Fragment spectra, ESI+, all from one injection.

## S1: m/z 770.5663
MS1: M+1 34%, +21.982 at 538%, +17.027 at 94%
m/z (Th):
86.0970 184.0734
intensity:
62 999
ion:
[C5H12N+] [C5H15NO4P+]
-> The ion is C43H81NO8P+. Likely class: Glycerophospholipids. Estimated probability 1.00. RT 18.8 min. Energy setting: 30.

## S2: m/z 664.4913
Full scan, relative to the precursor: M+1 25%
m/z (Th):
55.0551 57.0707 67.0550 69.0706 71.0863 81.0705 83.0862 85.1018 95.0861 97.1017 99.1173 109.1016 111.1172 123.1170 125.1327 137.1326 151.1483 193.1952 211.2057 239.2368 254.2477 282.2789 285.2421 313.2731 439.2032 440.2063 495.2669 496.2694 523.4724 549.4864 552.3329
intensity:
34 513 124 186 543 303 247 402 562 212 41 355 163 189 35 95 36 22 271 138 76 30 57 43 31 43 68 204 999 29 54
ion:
- [C4H9+] [C5H7+] [C5H9+] [C5H11+] [C6H9+] [C6H11+] [C6H13+] [C7H11+] [C7H13+] [C7H15+] [C8H13+] [C8H15+] [C9H15+] - [C10H17+] - - [C14H27O+] [C16H31O+] [C16H32NO+] - [C17H33O3+] [C19H37O3+] - - - - [C33H63O4+] - -
-> PE 30:0, C35H70NO8P, [M+H]+; phosphatidylethanolamine by its class-specific fragments. RT 18.9 min. Energy setting: 30.

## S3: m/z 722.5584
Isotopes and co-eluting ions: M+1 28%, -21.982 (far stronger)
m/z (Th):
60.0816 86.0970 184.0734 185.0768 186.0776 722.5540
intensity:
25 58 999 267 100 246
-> Unknown. RT 18.9 min. Energy setting: 30.

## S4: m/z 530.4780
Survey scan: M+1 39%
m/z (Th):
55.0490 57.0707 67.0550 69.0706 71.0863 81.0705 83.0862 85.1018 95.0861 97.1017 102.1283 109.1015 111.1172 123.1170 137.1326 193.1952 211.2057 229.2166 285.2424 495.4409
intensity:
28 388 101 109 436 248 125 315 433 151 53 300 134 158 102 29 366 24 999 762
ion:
- [C4H9+] [C5H7+] [C5H9+] [C5H11+] [C6H9+] [C6H11+] [C6H13+] [C7H11+] [C7H13+] [C6H16N+] [C8H13+] [C8H15+] [C9H15+] [C10H17+] - [C14H27O+] - [C17H33O3+] [C31H59O4+ loss of H2O + NH3]
-> Lipid: DG 14:0_14:0 (C31H60O5, [M+NH4]+). Branching and the place of the chain on the backbone are not determined. RT 18.9 min. Energy setting: 30.

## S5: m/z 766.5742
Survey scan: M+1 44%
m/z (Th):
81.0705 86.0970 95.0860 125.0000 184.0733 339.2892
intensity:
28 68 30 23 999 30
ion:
- [C5H12N+] - - [C5H15NO4P+] -
-> [M+H]+ of PC O-36:5, C44H80NO7P (rule-based lipid annotation). RT 18.9 min. Energy setting: 30.

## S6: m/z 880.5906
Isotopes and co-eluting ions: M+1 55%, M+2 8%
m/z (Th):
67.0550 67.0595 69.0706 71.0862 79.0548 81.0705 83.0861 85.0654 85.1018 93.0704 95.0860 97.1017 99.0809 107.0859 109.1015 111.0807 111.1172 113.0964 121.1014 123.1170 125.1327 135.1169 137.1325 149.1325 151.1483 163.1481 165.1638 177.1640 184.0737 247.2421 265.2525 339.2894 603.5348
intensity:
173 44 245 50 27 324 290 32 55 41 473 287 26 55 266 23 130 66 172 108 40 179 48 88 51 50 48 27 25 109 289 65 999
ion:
[C5H7+] - [C5H9+] [C5H11+] - [C6H9+] [C6H11+] - [C6H13+] [C7H9+] [C7H11+] [C7H13+] - [C8H11+] [C8H13+] - [C8H15+] [C7H13O+] [C9H13+] [C9H15+] [C9H17+] [C10H15+] [C10H17+] [C11H17+] [C11H19+] [C12H19+] [C12H21+] - - [C18H31+] [C18H33O+] [C21H39O3+] [C39H71O4+]
-> phosphatidylinositol; PI 36:2; C45H83O13P; [M+NH4]+. Sum composition; the individual chains are not resolved. RT 18.9 min. Energy setting: 30.

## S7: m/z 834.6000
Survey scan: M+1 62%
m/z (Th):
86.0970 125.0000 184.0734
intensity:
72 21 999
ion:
[C5H12N+] - [C5H15NO4P+]
-> Fragments are those of a phosphatidylcholine. Mass fits PC 40:6, C48H84NO8P, as [M+H]+. RT 19.0 min. Energy setting: 30.

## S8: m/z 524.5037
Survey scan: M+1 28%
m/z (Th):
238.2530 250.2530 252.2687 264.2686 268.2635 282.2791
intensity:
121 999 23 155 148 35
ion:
[C16H32N+] [C17H32N+] - [C18H34N+] [C17H34NO+] -
-> Ion C33H66NO3+, likely [M+H]+ of C33H65NO3; structure open. Likely class: Sphingolipids. Estimated probability 0.98. RT 19.0 min. Energy setting: 30.

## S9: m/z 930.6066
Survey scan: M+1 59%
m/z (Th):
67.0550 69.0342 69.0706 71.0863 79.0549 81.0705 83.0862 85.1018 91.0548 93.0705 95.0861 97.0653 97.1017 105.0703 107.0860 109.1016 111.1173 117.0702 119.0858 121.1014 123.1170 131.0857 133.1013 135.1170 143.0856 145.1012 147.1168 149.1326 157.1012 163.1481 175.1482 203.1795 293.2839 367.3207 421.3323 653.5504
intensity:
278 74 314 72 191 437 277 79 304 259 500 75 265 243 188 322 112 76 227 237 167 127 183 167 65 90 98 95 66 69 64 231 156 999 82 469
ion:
[C5H7+] [C4H5O+] [C5H9+] [C5H11+] [C6H7+] [C6H9+] [C6H11+] [C6H13+] [C7H7+] [C7H9+] [C7H11+] [C6H9O+] [C7H13+] [C8H9+] [C8H11+] [C8H13+] [C8H15+] [C9H9+] [C9H11+] [C9H13+] [C9H15+] [C10H11+] [C10H13+] [C10H15+] [C11H11+] [C11H13+] [C11H15+] [C11H17+] [C12H13+] [C12H19+] [C13H19+] [C15H23+] [C20H37O+] [C23H43O3+] [C26H45O4+] -
-> Fragments are those of a phosphatidylinositol. Mass fits PI 40:5, C49H85O13P, as [M+NH4]+. RT 19.0 min. Energy setting: 30.

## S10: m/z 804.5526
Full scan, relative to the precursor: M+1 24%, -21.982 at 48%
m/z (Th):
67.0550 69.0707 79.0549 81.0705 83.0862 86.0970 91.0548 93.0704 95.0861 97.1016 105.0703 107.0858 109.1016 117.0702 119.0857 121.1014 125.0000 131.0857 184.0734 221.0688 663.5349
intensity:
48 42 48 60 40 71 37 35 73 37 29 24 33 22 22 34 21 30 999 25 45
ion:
[C5H7+] [C5H9+] [C6H7+] [C6H9+] - [C5H12N+] - - [C7H11+] - - - - - - - - - [C5H15NO4P+] - [C44H71O4+]
-> PC 38:7, C46H78NO8P, [M+H]+; phosphatidylcholine by its class-specific fragments. RT 19.0 min. Energy setting: 30.

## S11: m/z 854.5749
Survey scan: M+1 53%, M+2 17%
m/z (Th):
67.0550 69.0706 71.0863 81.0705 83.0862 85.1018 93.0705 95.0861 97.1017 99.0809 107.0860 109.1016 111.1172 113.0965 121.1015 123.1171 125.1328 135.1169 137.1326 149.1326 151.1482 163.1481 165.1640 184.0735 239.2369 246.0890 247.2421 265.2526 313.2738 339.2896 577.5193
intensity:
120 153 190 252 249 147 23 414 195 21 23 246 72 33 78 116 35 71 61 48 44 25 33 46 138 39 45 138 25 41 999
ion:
[C5H7+] [C5H9+] [C5H11+] [C6H9+] [C6H11+] [C6H13+] - [C7H11+] [C7H13+] - - [C8H13+] [C8H15+] - [C9H13+] [C9H15+] - [C10H15+] [C10H17+] [C11H17+] [C11H19+] - - - [C16H31O+] - [C18H31+] [C18H33O+] - [C21H39O3+] [C37H69O4+]
-> phosphatidylinositol; PI 34:1; C43H81O13P; [M+NH4]+. RT 19.0 min. Energy setting: 30.

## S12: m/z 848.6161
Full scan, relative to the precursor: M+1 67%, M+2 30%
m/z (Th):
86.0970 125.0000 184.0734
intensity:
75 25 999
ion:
[C5H12N+] - [C5H15NO4P+]
-> The ion is C49H87NO8P+. Likely class: Glycerophospholipids. Estimated probability 0.99. RT 19.0 min. Energy setting: 30.

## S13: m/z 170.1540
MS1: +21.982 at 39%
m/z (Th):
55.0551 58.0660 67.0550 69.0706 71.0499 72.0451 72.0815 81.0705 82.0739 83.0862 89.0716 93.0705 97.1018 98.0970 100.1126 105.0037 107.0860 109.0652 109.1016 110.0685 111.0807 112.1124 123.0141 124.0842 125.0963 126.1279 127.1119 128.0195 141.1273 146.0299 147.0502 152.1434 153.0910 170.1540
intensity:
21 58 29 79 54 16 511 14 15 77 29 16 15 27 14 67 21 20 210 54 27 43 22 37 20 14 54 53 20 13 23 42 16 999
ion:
[C4H7+] [C3H8N+] [C5H7+] [C5H9+] [C4H7O+ loss of C6H13N] - [C4H10N+ loss of C6H10O] - - [C6H11+ loss of C4H9NO] - - - [C6H12N+ loss of C4H8O] - - [C8H11+ loss of C2H9NO] - [C8H13+ loss of C2H7NO] - [C7H11O+ loss of C3H9N] [C7H14N+ loss of C3H6O] - - - - [C8H15O+ loss of C2H5N] - - - - [C10H18N+ loss of H2O] - [C10H20NO+ (precursor)]
-> The ion is C10H20NO+. Estimated probability 0.99. RT 19.1 min. Energy setting: 30.

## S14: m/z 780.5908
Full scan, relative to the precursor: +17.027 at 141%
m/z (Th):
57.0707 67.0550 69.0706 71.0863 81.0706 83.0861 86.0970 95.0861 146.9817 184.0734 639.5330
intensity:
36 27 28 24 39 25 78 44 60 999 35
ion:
- - - - - - [C5H12N+] [C7H11+] - [C5H15NO4P+] -
-> Ion C45H83NO7P+, likely [M+H]+ of C45H82NO7P; structure open. Likely class: Glycerophospholipids. Estimated probability 0.92. RT 19.1 min. Energy setting: 30.

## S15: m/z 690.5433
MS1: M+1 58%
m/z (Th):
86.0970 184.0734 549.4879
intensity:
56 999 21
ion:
[C5H12N+] [C5H15NO4P+] -
-> Level 3: PC O-30:1 | C38H76NO7P | [M+H]+. RT 19.1 min. Energy setting: 30.

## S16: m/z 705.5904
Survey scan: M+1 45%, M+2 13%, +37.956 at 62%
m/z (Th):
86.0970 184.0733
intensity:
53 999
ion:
[C5H12N+] [C5H15NO4P+]
-> [M+H]+ of SM 34:0;O2, C39H81N2O6P (rule-based lipid annotation). Only the total of carbons and double bonds is known. RT 19.2 min. Energy setting: 30.

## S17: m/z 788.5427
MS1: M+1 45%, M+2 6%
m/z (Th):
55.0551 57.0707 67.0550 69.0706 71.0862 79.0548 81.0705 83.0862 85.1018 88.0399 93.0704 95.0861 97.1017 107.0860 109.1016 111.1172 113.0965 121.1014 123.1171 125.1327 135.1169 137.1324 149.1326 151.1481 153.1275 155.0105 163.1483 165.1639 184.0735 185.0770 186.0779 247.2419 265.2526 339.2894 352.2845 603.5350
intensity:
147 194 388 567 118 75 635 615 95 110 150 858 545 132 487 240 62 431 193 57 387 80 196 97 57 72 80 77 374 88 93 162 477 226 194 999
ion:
[C4H7+] [C4H9+] [C5H7+] [C5H9+] [C5H11+] [C6H7+] [C6H9+] [C6H11+] [C6H13+] [C3H6NO2+] [C7H9+] [C7H11+] [C7H13+] [C8H11+] [C8H13+] [C8H15+] [C7H13O+] [C9H13+] [C9H15+] [C9H17+] [C10H15+] [C10H17+] [C11H17+] [C11H19+] [C10H17O+] [C3H8O5P+] [C12H19+] [C12H21+] - - - [C18H31+] [C18H33O+] [C21H39O3+] [C21H38NO3+] [C39H71O4+]
-> Lipid: PS 36:2 (C42H78NO10P, [M+H]+). RT 19.2 min. Energy setting: 30.

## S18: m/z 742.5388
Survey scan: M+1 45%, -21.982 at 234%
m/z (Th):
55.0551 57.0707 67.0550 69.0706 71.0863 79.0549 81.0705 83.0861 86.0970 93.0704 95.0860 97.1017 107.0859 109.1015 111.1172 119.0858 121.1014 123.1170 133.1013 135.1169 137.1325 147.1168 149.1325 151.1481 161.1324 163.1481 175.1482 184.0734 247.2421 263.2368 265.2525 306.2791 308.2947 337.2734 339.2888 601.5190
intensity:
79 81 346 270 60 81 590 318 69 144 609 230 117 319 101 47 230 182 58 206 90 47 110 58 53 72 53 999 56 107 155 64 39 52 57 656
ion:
[C4H7+] [C4H9+] [C5H7+] [C5H9+] [C5H11+] [C6H7+] [C6H9+] [C6H11+] [C5H12N+] [C7H9+] [C7H11+] [C7H13+] [C8H11+] [C8H13+] [C8H15+] [C9H11+] [C9H13+] [C9H15+] [C10H13+] [C10H15+] [C10H17+] [C11H15+] [C11H17+] [C11H19+] [C12H17+] [C12H19+] [C13H19+] [C5H15NO4P+] [C18H31+] [C18H31O+] [C18H33O+] [C20H36NO+] - [C21H37O3+] [C21H39O3+] [C39H69O4+]
-> The ion is C41H77NO8P+. Likely class: Glycerophospholipids. Estimated probability 1.00. RT 19.2 min. Energy setting: 30.

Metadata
Source: Homo sapiens
Mass spectrometer: Thermo Q Exactive Orbitrap
Material: pancreatic cancer cells
Strain: MiaPaCa-2
Extract: methanol/MTBE/water lipid extraction (upper MTBE phase)
Sample: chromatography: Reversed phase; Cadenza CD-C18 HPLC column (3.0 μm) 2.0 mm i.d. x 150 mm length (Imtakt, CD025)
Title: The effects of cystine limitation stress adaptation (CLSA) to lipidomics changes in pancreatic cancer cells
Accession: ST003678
